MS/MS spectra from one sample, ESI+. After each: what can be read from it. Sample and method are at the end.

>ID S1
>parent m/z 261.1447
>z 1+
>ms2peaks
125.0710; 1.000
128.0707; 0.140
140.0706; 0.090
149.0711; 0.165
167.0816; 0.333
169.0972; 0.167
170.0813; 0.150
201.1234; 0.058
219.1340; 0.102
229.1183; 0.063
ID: C11H21N2O5+; most likely C11H20N2O5 as [M+H]+. No structure assigned. tR 72 s.
Annotated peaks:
  229.1183: C10H17N2O4+ (CH4O lost)
  219.1340: C9H19N2O4+ (C2H2O lost)
  201.1234: C9H17N2O3+ (C2H4O2 lost)
  170.0813: C8H12NO3+ (C3H9NO2 lost)
  169.0972: C8H13N2O2+ (C3H8O3 lost)
  167.0816: C8H11N2O2+ (C3H10O3 lost)
  149.0711: C8H9N2O+ (C3H12O4 lost)
  140.0706: C7H10NO2+ (C4H11NO3 lost)
  128.0707: C6H10NO2+ (C5H11NO3 lost)
  125.0710: C6H9N2O+ (C5H12O4 lost)

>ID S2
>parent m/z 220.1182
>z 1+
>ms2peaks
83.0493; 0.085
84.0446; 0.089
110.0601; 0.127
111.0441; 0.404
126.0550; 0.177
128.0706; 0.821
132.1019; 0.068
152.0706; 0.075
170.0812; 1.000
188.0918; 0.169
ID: C9H18NO5+; most likely C9H17NO5 as [M+H]+. No structure assigned. tR 83 s.
Annotated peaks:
  188.0918: C8H14NO4+ (CH4O lost)
  170.0812: C8H12NO3+ (CH6O2 lost)
  152.0706: C8H10NO2+ (CH8O3 lost)
  132.1019: C6H14NO2+ (C3H4O3 lost)
  128.0706: C6H10NO2+ (C3H8O3 lost)
  126.0550: C6H8NO2+ (C3H10O3 lost)
  111.0441: C6H7O2+ (C3H11NO3 lost)
  110.0601: C6H8NO+ (C3H10O4 lost)
  84.0446: C4H6NO+ (C5H12O4 lost)
  83.0493: C5H7O+ (C4H11NO4 lost)

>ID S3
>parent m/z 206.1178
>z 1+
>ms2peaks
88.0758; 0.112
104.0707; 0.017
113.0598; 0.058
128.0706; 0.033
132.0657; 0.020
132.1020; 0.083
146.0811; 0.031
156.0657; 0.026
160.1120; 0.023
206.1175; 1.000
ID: Ion formula C12H16NO2+; adduct and structure open. tR 85 s.
Annotated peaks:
  206.1175: C12H16NO2+ precursor
  160.1120: C11H14N+ (CH2O2 lost)
  128.0706: C6H10NO2+ (C6H6 lost)
  113.0598: C6H9O2+ (C6H7N lost)
  104.0707: C4H10NO2+ (C8H6 lost)
  88.0758: C4H10NO+ (C8H6O lost)

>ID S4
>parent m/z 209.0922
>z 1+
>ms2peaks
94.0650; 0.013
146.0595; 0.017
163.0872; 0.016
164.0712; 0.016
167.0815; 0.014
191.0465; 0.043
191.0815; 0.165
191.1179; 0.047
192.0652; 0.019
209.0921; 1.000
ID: Ion formula C10H13N2O3+; adduct and structure open. tR 90 s.
Annotated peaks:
  209.0921: C10H13N2O3+ precursor
  192.0652: C10H10NO3+ (NH3 lost)
  191.0815: C10H11N2O2+ (H2O lost)
  167.0815: C8H11N2O2+ (C2H2O lost)
  164.0712: C9H10NO2+ (CH3NO lost)
  163.0872: C9H11N2O+ (CH2O2 lost)
  146.0595: C9H8NO+ (CH5NO2 lost)
  94.0650: C6H8N+ (C4H5NO3 lost)

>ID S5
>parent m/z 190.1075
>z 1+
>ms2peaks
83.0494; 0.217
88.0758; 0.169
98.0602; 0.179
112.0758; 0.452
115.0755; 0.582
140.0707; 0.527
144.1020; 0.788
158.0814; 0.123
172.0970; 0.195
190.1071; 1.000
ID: Ion formula C8H16NO4+; adduct and structure open. tR 98 s.
Annotated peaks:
  190.1071: C8H16NO4+ precursor
  172.0970: C8H14NO3+ (H2O lost)
  158.0814: C7H12NO3+ (CH4O lost)
  144.1020: C7H14NO2+ (CH2O2 lost)
  140.0707: C7H10NO2+ (CH6O2 lost)
  115.0755: C6H11O2+ (C2H5NO2 lost)
  112.0758: C6H10NO+ (C2H6O3 lost)
  98.0602: C5H8NO+ (C3H8O3 lost)
  88.0758: C4H10NO+ (C4H6O3 lost)
  83.0494: C5H7O+ (C3H9NO3 lost)

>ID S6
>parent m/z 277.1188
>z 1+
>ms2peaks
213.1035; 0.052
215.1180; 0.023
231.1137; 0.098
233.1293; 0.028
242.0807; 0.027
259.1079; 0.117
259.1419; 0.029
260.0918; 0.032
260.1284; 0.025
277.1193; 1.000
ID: Ion formula C14H17N2O4+; adduct and structure open. tR 104 s.
Annotated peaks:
  277.1193: C14H17N2O4+ precursor
  260.0918: C14H14NO4+ (NH3 lost)
  259.1079: C14H15N2O3+ (H2O lost)
  242.0807: C14H12NO3+ (H2O + NH3 lost)
  233.1293: C13H17N2O2+ (CO2 lost)
  231.1137: C13H15N2O2+ (CH2O2 lost)
  215.1180: C13H15N2O+ (CH2O3 lost)

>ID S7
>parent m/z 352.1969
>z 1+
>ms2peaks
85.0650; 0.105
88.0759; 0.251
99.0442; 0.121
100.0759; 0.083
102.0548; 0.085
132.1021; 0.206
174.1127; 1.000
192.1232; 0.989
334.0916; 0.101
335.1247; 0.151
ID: C15H30NO8+; most likely C15H29NO8 as [M+H]+. No structure assigned. tR 112 s.
Annotated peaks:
  192.1232: C8H18NO4+ (C7H12O4 lost)
  174.1127: C8H16NO3+ (C7H14O5 lost)
  132.1021: C6H14NO2+
  102.0548: C4H8NO2+
  100.0759: C5H10NO+
  99.0442: C5H7O2+
  88.0759: C4H10NO+
  85.0650: C5H9O+

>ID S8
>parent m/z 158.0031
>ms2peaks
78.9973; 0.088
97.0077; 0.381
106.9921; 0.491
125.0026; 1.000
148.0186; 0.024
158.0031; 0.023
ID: Unknown. tR 112 s.

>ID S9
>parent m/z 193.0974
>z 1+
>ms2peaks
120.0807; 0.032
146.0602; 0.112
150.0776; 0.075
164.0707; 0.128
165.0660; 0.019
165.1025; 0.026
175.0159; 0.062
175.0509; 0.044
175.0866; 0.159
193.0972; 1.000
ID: Ion formula C10H13N2O2+; adduct and structure open. tR 119 s.
Annotated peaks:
  193.0972: C10H13N2O2+ precursor
  175.0866: C10H11N2O+ (H2O lost)
  165.1025: C9H13N2O+ (CO lost)
  165.0660: C8H9N2O2+ (C2H4 lost)
  164.0707: C9H10NO2+ (CH3N lost)
  146.0602: C9H8NO+ (CH5NO lost)
  120.0807: C8H10N+ (C2H3NO2 lost)

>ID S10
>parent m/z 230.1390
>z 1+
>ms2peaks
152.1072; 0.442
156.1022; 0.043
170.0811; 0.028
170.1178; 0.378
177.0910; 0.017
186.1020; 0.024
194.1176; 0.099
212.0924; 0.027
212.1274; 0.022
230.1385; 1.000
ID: C11H20NO4+; most likely C11H19NO4 as [M+H]+. No structure assigned. tR 122 s.
Annotated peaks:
  230.1385: C11H20NO4+ precursor
  212.1274: C11H18NO3+ (H2O lost)
  194.1176: C11H16NO2+ (2 H2O lost)
  170.1178: C9H16NO2+ (C2H4O2 lost)
  170.0811: C8H12NO3+ (C3H8O lost)
  156.1022: C8H14NO2+ (C3H6O2 lost)
  152.1072: C9H14NO+ (C2H6O3 lost)

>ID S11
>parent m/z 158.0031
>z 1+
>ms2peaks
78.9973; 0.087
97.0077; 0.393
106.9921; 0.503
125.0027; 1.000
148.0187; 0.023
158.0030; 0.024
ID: Unknown. tR 125 s.

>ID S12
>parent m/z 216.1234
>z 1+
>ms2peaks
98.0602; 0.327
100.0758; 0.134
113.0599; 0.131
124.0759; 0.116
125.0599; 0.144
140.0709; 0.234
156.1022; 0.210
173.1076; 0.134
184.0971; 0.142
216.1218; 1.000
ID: Ion formula C10H18NO4+; adduct and structure open. tR 135 s.
Annotated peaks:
  216.1218: C10H18NO4+ precursor
  184.0971: C9H14NO3+ (CH4O lost)
  156.1022: C8H14NO2+ (C2H4O2 lost)
  140.0709: C7H10NO2+ (C3H8O2 lost)
  125.0599: C7H9O2+ (C3H9NO2 lost)
  124.0759: C7H10NO+ (C3H8O3 lost)
  113.0599: C6H9O2+ (C4H9NO2 lost)
  100.0758: C5H10NO+ (C5H8O3 lost)
  98.0602: C5H8NO+ (C5H10O3 lost)

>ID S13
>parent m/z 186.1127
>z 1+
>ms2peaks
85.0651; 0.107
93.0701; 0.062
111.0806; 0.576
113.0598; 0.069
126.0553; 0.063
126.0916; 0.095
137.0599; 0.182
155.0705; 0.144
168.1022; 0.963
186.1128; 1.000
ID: Ion formula C9H16NO3+; adduct and structure open. tR 144 s.
Annotated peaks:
  186.1128: C9H16NO3+ precursor
  168.1022: C9H14NO2+ (H2O lost)
  155.0705: C8H11O3+ (CH5N lost)
  137.0599: C8H9O2+ (CH7NO lost)
  126.0916: C7H12NO+ (C2H4O2 lost)
  126.0553: C6H8NO2+ (C3H8O lost)
  113.0598: C6H9O2+ (C3H7NO lost)
  111.0806: C7H11O+ (C2H5NO2 lost)
  93.0701: C7H9+ (C2H7NO3 lost)
  85.0651: C5H9O+ (C4H7NO2 lost)

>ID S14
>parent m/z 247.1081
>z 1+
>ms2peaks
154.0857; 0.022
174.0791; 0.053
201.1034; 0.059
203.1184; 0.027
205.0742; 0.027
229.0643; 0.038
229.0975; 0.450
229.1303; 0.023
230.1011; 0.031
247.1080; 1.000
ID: Ion formula C13H15N2O3+; adduct and structure open. tR 146 s.
Annotated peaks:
  247.1080: C13H15N2O3+ precursor
  229.0975: C13H13N2O2+ (H2O lost)
  203.1184: C12H15N2O+ (CO2 lost)
  201.1034: C12H13N2O+ (CH2O2 lost)
  174.0791: C10H10N2O+•
  154.0857: C8H12NO2+ (C5H3NO lost)

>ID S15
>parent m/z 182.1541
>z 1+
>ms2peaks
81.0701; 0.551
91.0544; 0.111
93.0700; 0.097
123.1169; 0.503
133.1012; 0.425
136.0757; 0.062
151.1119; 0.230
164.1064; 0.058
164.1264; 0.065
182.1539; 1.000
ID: Ion formula C11H20NO+; adduct and structure open. tR 154 s.
Annotated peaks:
  182.1539: C11H20NO+ precursor
  151.1119: C10H15O+ (CH5N lost)
  133.1012: C10H13+ (CH7NO lost)
  123.1169: C9H15+ (C2H5NO lost)
  93.0700: C7H9+ (C4H11NO lost)
  91.0544: C7H7+ (C4H13NO lost)
  81.0701: C6H9+ (C5H11NO lost)

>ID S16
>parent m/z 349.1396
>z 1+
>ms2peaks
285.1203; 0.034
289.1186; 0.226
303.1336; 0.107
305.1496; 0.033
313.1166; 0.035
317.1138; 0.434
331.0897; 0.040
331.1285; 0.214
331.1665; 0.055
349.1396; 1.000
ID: C17H21N2O6+; most likely C17H20N2O6 as [M+H]+. No structure assigned. tR 154 s.
Annotated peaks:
  349.1396: C17H21N2O6+ precursor
  331.1285: C17H19N2O5+ (H2O lost)
  317.1138: C16H17N2O5+ (CH4O lost)
  305.1496: C16H21N2O4+ (CO2 lost)
  303.1336: C16H19N2O4+ (CH2O2 lost)
  289.1186: C15H17N2O4+ (C2H4O2 lost)

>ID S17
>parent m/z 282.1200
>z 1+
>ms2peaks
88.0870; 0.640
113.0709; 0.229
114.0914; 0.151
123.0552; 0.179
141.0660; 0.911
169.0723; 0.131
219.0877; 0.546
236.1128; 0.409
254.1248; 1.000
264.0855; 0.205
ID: C11H16N5O4+; most likely C11H15N5O4 as [M+H]+. No structure assigned. tR 163 s.
Annotated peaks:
  264.0855: C11H12N4O4+•
  254.1248: C10H16N5O3+ (CO lost)
  219.0877: C10H11N4O2+ (CH5NO2 lost)
  169.0723: C6H9N4O2+ (C5H7NO2 lost)
  141.0660: C6H9N2O2+ (C5H7N3O2 lost)
  123.0552: C6H7N2O+ (C5H9N3O3 lost)
  114.0914: C6H12NO+ (C5H4N4O3 lost)
  113.0709: C5H9N2O+ (C6H7N3O3 lost)
  88.0870: C3H10N3+ (C8H6N2O4 lost)

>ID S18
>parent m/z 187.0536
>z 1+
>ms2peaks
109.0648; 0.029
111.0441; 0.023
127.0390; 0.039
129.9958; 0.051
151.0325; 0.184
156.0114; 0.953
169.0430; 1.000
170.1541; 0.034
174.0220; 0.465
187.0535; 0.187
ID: C7H11N2O2S+; most likely C7H10N2O2S as [M+H]+. No structure assigned. tR 167 s.
Candidates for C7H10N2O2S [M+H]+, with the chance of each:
  2-(1-hydroxyethyl)-N-methyl-1,3-thiazole-4-carboxamide, CNC(=O)c1csc(C(C)O)n1, p=0.47
  something else, p=0.53
Annotated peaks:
  187.0535: C7H11N2O2S+ precursor
  169.0430: C7H9N2OS+ (H2O lost)
  156.0114: C6H6NO2S+ (CH5N lost)
  151.0325: C7H7N2S+ (2 H2O lost)
  129.9958: C4H4NO2S+ (C3H7N lost)

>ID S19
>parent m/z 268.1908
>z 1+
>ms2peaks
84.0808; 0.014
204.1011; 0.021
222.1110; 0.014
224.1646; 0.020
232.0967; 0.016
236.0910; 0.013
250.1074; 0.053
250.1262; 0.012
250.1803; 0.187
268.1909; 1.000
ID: Ion formula C15H26NO3+; adduct and structure open. tR 170 s.
Annotated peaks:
  268.1909: C15H26NO3+ precursor
  250.1803: C15H24NO2+ (H2O lost)
  224.1646: C13H22NO2+ (C2H4O lost)
  84.0808: C5H10N+ (C10H16O3 lost)

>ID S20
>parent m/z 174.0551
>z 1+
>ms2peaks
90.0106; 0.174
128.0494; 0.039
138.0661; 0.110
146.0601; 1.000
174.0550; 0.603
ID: Ion formula C10H8NO2+; adduct and structure open. tR 173 s.
Annotated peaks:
  174.0550: C10H8NO2+ precursor
  146.0601: C9H8NO+ (CO lost)

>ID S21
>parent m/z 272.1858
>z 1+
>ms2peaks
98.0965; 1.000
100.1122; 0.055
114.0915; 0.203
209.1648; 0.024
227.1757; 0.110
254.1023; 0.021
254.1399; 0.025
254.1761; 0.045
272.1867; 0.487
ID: C14H26NO4+ fits the precursor and fragments; [M+H]+ of C14H25NO4. Structure not assigned. tR 174 s.
Annotated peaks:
  272.1867: C14H26NO4+ precursor
  254.1761: C14H24NO3+ (H2O lost)
  114.0915: C6H12NO+ (C8H14O3 lost)
  100.1122: C6H14N+ (C8H12O4 lost)
  98.0965: C6H12N+ (C8H14O4 lost)

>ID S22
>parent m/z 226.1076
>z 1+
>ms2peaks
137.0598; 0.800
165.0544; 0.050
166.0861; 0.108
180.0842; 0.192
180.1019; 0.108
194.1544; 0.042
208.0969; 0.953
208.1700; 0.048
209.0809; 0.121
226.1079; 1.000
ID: C11H16NO4+; most likely C11H15NO4 as [M+H]+. No structure assigned. tR 189 s.
Annotated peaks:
  226.1079: C11H16NO4+ precursor
  209.0809: C11H13O4+ (NH3 lost)
  208.0969: C11H14NO3+ (H2O lost)
  180.1019: C10H14NO2+ (CH2O2 lost)
  166.0861: C9H12NO2+ (C2H4O2 lost)
  165.0544: C9H9O3+ (C2H7NO lost)
  137.0598: C8H9O2+ (C3H7NO2 lost)

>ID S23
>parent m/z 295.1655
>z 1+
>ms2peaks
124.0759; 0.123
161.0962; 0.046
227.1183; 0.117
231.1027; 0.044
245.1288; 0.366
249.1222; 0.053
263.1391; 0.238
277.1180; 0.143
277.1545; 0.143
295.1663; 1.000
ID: Ion formula C15H23N2O4+; adduct and structure open. tR 204 s.
Annotated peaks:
  295.1663: C15H23N2O4+ precursor
  277.1545: C15H21N2O3+ (H2O lost)
  263.1391: C14H19N2O3+ (CH4O lost)
  245.1288: C14H17N2O2+ (CH6O2 lost)
  231.1027: C14H15O3+ (CH8N2O lost)
  227.1183: C14H15N2O+ (CH8O3 lost)
  161.0962: C11H13O+ (C4H10N2O3 lost)
  124.0759: C7H10NO+ (C8H13NO3 lost)

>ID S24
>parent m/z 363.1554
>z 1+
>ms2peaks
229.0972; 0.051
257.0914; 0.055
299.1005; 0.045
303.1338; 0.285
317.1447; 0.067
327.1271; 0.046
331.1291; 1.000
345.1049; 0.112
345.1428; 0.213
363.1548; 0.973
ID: C18H23N2O6+; most likely C18H22N2O6 as [M+H]+. No structure assigned. tR 208 s.
Annotated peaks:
  363.1548: C18H23N2O6+ precursor
  331.1291: C17H19N2O5+ (CH4O lost)
  303.1338: C16H19N2O4+ (C2H4O2 lost)
  257.0914: C14H13N2O3+ (C4H10O3 lost)
  229.0972: C13H13N2O2+ (C5H10O4 lost)

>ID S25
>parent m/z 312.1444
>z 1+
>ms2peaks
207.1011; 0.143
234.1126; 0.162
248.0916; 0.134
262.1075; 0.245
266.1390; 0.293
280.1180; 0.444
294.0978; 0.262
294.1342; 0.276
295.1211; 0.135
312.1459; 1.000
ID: C15H22NO6+; most likely C15H21NO6 as [M+H]+. No structure assigned. tR 216 s.
Annotated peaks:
  312.1459: C15H22NO6+ precursor
  294.1342: C15H20NO5+ (H2O lost)
  280.1180: C14H18NO5+ (CH4O lost)
  266.1390: C14H20NO4+ (CH2O2 lost)
  262.1075: C14H16NO4+ (CH6O2 lost)
  248.0916: C13H14NO4+ (C2H8O2 lost)
  234.1126: C13H16NO3+ (C2H6O3 lost)
  207.1011: C12H15O3+ (C3H7NO3 lost)

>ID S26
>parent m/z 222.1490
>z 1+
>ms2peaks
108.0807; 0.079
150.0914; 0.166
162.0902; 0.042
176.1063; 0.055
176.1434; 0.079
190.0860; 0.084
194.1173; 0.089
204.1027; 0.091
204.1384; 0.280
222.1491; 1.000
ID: Ion formula C13H20NO2+; adduct and structure open. tR 219 s.
Annotated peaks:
  222.1491: C13H20NO2+ precursor
  204.1384: C13H18NO+ (H2O lost)
  194.1173: C11H16NO2+ (C2H4 lost)
  176.1434: C12H18N+ (CH2O2 lost)
  176.1063: C11H14NO+ (C2H6O lost)
  150.0914: C9H12NO+ (C4H8O lost)
  108.0807: C7H10N+ (C6H10O2 lost)

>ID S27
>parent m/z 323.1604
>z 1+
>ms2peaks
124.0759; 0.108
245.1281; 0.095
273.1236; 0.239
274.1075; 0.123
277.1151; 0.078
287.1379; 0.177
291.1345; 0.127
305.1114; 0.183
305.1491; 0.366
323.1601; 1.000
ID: Ion formula C16H23N2O5+; adduct and structure open. tR 220 s.
Annotated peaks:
  323.1601: C16H23N2O5+ precursor
  305.1491: C16H21N2O4+ (H2O lost)
  291.1345: C15H19N2O4+ (CH4O lost)
  274.1075: C15H16NO4+ (CH7NO lost)
  273.1236: C15H17N2O3+ (CH6O2 lost)
  245.1281: C14H17N2O2+ (C2H6O3 lost)
  124.0759: C7H10NO+ (C9H13NO4 lost)

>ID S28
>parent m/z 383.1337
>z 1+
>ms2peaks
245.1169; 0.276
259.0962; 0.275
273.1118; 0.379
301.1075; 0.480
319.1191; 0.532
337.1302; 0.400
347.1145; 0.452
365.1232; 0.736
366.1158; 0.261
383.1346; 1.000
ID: C18H23O9+; most likely C18H22O9 as [M+H]+. No structure assigned. tR 221 s.
Annotated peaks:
  383.1346: C18H23O9+ precursor
  365.1232: C18H21O8+ (H2O lost)
  301.1075: C17H17O5+ (CH6O4 lost)
  273.1118: C16H17O4+ (C2H6O5 lost)
  259.0962: C15H15O4+ (C3H8O5 lost)
  245.1169: C15H17O3+ (C3H6O6 lost)

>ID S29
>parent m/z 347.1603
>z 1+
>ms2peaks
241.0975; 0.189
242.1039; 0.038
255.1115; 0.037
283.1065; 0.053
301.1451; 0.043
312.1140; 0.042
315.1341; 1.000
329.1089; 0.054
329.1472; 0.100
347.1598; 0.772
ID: C18H23N2O5+; most likely C18H22N2O5 as [M+H]+. No structure assigned. tR 230 s.
Annotated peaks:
  347.1598: C18H23N2O5+ precursor
  315.1341: C17H19N2O4+ (CH4O lost)
  241.0975: C14H13N2O2+ (C4H10O3 lost)

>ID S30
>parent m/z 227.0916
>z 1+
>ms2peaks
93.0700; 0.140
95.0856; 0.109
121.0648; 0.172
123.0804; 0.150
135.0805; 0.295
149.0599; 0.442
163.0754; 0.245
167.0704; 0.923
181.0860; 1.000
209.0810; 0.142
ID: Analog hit: Hydroxyphenyllactic acid | O=C(O)C(O)Cc1ccc(O)cc1 | [M+H]+ | delta +44.0262 | +C2H4O. Formula C11H14O5, [M+H]+. The formula is firmer than the structure. tR 231 s.
Annotated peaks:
  209.0810: C11H13O4+ (H2O lost)
  181.0860: C10H13O3+ (CH2O2 lost)
  167.0704: C9H11O3+ (C2H4O2 lost)
  163.0754: C10H11O2+ (CH2O2 + H2O lost)
  149.0599: C9H9O2+ (C2H6O3 lost)
  135.0805: C9H11O+ (C2H4O4 lost)
  95.0856: C7H11+ (C4H4O5 lost)
  93.0700: C7H9+ (C4H6O5 lost)

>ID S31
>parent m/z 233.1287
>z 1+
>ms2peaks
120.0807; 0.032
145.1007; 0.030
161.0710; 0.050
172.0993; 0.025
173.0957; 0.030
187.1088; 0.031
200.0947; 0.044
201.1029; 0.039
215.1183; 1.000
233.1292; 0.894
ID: C13H17N2O2+; most likely C13H16N2O2 as [M+H]+. No structure assigned. tR 238 s.
Annotated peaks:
  233.1292: C13H17N2O2+ precursor
  215.1183: C13H15N2O+ (H2O lost)
  161.0710: C9H9N2O+ (C4H8O lost)

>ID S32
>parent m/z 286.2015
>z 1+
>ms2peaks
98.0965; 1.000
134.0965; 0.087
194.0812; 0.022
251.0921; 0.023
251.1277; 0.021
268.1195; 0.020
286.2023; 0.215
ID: Ion formula C15H28NO4+; adduct and structure open. tR 239 s.
Annotated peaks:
  286.2023: C15H28NO4+ precursor
  134.0965: C9H12N+ (C6H16O4 lost)
  98.0965: C6H12N+ (C9H16O4 lost)

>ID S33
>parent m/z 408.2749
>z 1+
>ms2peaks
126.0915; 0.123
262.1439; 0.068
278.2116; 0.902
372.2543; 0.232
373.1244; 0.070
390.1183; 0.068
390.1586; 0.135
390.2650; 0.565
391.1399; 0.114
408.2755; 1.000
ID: Ion formula C23H38NO5+; adduct and structure open. tR 261 s.
Annotated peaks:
  408.2755: C23H38NO5+ precursor
  390.2650: C23H36NO4+ (H2O lost)
  372.2543: C23H34NO3+ (2 H2O lost)
  278.2116: C17H28NO2+ (C6H10O3 lost)
  262.1439: C15H20NO3+ (C8H18O2 lost)
  126.0915: C7H12NO+

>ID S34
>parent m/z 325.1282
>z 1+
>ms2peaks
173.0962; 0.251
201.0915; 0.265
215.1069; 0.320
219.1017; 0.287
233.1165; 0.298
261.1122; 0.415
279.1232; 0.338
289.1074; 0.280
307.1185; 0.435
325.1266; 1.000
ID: Ion formula C16H21O7+; adduct and structure open. tR 279 s.
Annotated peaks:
  325.1266: C16H21O7+ precursor
  307.1185: C16H19O6+ (H2O lost)
  289.1074: C16H17O5+ (2 H2O lost)
  279.1232: C15H19O5+ (CH2O2 lost)
  261.1122: C15H17O4+ (CH2O2 + H2O lost)
  233.1165: C14H17O3+ (C2H4O4 lost)
  219.1017: C13H15O3+ (C3H6O4 lost)
  215.1069: C14H15O2+ (C2H6O5 lost)
  201.0915: C13H13O2+ (C3H8O5 lost)
  173.0962: C12H13O+ (C4H8O6 lost)

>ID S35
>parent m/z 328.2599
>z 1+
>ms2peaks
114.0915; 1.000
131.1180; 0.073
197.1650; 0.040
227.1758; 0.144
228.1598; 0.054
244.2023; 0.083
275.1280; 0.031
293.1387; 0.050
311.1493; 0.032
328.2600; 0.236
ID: C17H34N3O3+; most likely C17H33N3O3 as [M+H]+. No structure assigned. tR 291 s.
Annotated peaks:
  328.2600: C17H34N3O3+ precursor
  244.2023: C12H26N3O2+ (C5H8O lost)
  228.1598: C12H22NO3+ (C5H12N2 lost)
  227.1758: C12H23N2O2+ (C5H11NO lost)
  131.1180: C6H15N2O+ (C11H19NO2 lost)
  114.0915: C6H12NO+

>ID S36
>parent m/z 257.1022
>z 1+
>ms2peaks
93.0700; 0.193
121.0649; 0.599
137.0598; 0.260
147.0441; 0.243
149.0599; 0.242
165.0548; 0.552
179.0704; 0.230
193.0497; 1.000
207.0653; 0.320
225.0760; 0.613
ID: C12H17O6+; most likely C12H16O6 as [M+H]+. No structure assigned. tR 333 s.
Annotated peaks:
  225.0760: C11H13O5+ (CH4O lost)
  207.0653: C11H11O4+ (CH6O2 lost)
  193.0497: C10H9O4+ (C2H8O2 lost)
  179.0704: C10H11O3+ (C2H6O3 lost)
  165.0548: C9H9O3+ (C3H8O3 lost)
  149.0599: C9H9O2+ (C3H8O4 lost)
  147.0441: C9H7O2+ (C3H10O4 lost)
  137.0598: C8H9O2+ (C4H8O4 lost)
  121.0649: C8H9O+ (C4H8O5 lost)
  93.0700: C7H9+ (C5H8O6 lost)

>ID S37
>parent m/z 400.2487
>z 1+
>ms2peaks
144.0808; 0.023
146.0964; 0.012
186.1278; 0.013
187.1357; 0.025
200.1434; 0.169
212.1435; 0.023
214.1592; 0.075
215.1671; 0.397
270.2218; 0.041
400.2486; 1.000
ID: Ion formula probably C24H34NO4+. tR 344 s.
Annotated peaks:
  400.2486: C24H34NO4+ precursor
  270.2218: C19H28N+ (C5H6O4 lost)
  215.1671: C15H21N+•
  214.1592: C15H20N+ (C9H14O4 lost)
  212.1435: C15H18N+ (C9H16O4 lost)
  200.1434: C14H18N+
  144.0808: C10H10N+

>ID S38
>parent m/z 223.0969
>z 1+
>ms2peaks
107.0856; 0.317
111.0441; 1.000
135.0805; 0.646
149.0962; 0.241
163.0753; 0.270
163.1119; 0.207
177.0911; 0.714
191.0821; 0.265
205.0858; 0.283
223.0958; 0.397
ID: C12H15O4+; most likely C12H14O4 as [M+H]+. No structure assigned. tR 349 s.
Annotated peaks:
  223.0958: C12H15O4+ precursor
  205.0858: C12H13O3+ (H2O lost)
  177.0911: C11H13O2+ (CH2O2 lost)
  163.0753: C10H11O2+ (C2H4O2 lost)
  149.0962: C10H13O+ (C2H2O3 lost)
  135.0805: C9H11O+ (C3H4O3 lost)
  111.0441: C6H7O2+ (C6H8O2 lost)
  107.0856: C8H11+ (C4H4O4 lost)

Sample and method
Source given for the study: environmental samples
Instrument: Q Exactive
Extract: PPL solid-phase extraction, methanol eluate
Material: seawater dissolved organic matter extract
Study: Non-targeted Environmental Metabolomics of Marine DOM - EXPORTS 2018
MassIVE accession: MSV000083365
